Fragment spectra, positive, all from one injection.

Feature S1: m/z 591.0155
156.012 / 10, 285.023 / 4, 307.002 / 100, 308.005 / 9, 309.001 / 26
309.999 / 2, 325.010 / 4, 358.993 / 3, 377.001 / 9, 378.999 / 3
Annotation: Ion formula C20H18Cl2N8NaO4S2+; adduct and structure open. Class: Benzene and substituted derivatives. Elutes at 176 s.

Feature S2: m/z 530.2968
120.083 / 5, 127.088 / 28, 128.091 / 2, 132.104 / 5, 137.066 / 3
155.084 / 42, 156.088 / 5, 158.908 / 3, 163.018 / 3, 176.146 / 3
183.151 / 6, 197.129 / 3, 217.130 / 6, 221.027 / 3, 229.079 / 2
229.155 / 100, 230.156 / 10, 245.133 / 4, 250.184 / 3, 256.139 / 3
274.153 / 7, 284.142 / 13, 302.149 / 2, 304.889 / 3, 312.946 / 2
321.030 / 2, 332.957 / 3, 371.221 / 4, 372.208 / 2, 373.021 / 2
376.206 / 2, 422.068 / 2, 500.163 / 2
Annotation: Likely formula C27H39N5O6 ([M+H]+, ion C27H40N5O6+). Elutes at 210 s.
Peak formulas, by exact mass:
  m/z 284.142 C16H18N3O2+
  m/z 274.153 C10H20N5O4+
  m/z 245.133 C19H17+
  m/z 229.155 C11H21N2O3+
  m/z 217.130 C8H17N4O3+
  m/z 183.151 C10H19N2O+
Chance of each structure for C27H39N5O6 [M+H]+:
  CCC(C)C(NC(=O)C1CCCN1C(=O)C(Cc1ccccc1)NC(=O)C1CCCN1C(=O)CN)C(=O)O (0.49)
  CC(C)CC(NC(=O)C1CCCN1C(=O)C(Cc1ccccc1)NC(=O)C1CCCN1C(=O)CN)C(=O)O (0.21)
  other (0.30)

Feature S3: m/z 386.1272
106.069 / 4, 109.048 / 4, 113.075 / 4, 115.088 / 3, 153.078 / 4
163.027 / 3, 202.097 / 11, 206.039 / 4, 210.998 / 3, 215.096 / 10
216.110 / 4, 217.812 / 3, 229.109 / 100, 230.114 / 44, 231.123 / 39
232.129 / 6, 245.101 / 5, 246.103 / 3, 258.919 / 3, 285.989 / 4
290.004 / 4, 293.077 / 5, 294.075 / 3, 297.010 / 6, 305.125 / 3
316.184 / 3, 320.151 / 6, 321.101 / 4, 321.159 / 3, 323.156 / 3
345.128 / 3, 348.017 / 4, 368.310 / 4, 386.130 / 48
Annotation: Likely formula C18H19N5O3S ([M+H]+, ion C18H20N5O3S+). Class: Benzene and substituted derivatives. Elutes at 300 s.
Peak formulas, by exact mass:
  m/z 386.130 C18H20N5O3S+ (precursor)
  m/z 320.151 C18H18N5O+ loss of H2O2S
  m/z 293.077 C17H13N2OS+ loss of CH7N3O2
  m/z 245.101 C15H17OS+ loss of C3H3N5O2
  m/z 229.109 C12H13N4O+ loss of C6H7NO2S
  m/z 215.096 C8H15N4OS+ loss of C10H5NO2
Chance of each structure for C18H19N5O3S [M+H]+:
  Nc1ccc(S(=O)(=O)Nc2nc3ccccc3nc2N2CCOCC2)cc1 (0.11)
  other (0.89)

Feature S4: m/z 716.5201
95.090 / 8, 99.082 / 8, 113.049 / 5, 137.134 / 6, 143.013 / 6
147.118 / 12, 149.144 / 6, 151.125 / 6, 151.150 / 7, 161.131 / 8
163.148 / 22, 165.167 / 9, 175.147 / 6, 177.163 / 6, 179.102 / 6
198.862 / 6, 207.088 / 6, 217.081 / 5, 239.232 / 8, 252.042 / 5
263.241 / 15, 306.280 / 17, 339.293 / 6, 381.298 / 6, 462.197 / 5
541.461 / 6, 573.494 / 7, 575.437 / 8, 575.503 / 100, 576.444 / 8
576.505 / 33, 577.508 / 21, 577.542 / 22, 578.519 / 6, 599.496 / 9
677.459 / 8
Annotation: [M+H]+ of PE 34:2, C39H74NO8P (rule-based lipid annotation). Elutes at 496 s.
Peak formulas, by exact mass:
  m/z 578.519 C36H68NO4+ loss of C3H7O4P
  m/z 576.444 C31H63NO6P+ loss of C8H12O2
  m/z 575.503 C37H67O4+ loss of C2H8NO4P
  m/z 541.461 C36H61O3+ loss of C3H14NO5P
  m/z 306.280 C20H36NO+
  m/z 252.042 C11H11NO4P+
  m/z 177.163 C13H21+
  m/z 163.148 C12H19+
  m/z 147.118 C11H15+
  m/z 137.134 C10H17+

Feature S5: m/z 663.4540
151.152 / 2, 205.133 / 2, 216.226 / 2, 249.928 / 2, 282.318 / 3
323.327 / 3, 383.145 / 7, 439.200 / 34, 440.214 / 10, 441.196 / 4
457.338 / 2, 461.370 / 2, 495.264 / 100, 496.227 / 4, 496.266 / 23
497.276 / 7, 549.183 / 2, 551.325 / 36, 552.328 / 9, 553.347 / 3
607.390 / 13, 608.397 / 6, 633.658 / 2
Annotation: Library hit: Tris(2,4-di-tert-butylphenyl)phosphate; C42H63O4P; [M+H]+; CC(C)(C)c1ccc(OP(=O)(Oc2ccc(C(C)(C)C)cc2C(C)(C)C)Oc2ccc(C(C)(C)C)cc2C(C)(C)C)c(C(C)(C)C)c1. (Organic acids and derivatives > Organic phosphoric acids and derivatives). Elutes at 615 s.
Peak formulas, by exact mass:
  m/z 607.390 C38H56O4P+ loss of C4H8
  m/z 495.264 C30H40O4P+ loss of C12H24

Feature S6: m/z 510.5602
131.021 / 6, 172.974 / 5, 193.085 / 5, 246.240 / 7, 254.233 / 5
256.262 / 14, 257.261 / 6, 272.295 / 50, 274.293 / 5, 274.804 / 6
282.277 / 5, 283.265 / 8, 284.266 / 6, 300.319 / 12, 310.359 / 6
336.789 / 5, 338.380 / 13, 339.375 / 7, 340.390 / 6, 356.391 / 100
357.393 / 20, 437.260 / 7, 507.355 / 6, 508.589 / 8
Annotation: Ion formula C34H72NO+; adduct and structure open. Elutes at 619 s.
Peak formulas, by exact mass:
  m/z 356.391 C23H50NO+ loss of C11H22
  m/z 338.380 C23H48N+ loss of C11H24O
  m/z 272.295 C17H38NO+

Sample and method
Mass spectrometer: maXis
Study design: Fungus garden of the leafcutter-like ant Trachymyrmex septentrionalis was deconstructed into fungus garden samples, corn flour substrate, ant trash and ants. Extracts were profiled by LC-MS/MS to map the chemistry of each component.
Run type: standard
Method: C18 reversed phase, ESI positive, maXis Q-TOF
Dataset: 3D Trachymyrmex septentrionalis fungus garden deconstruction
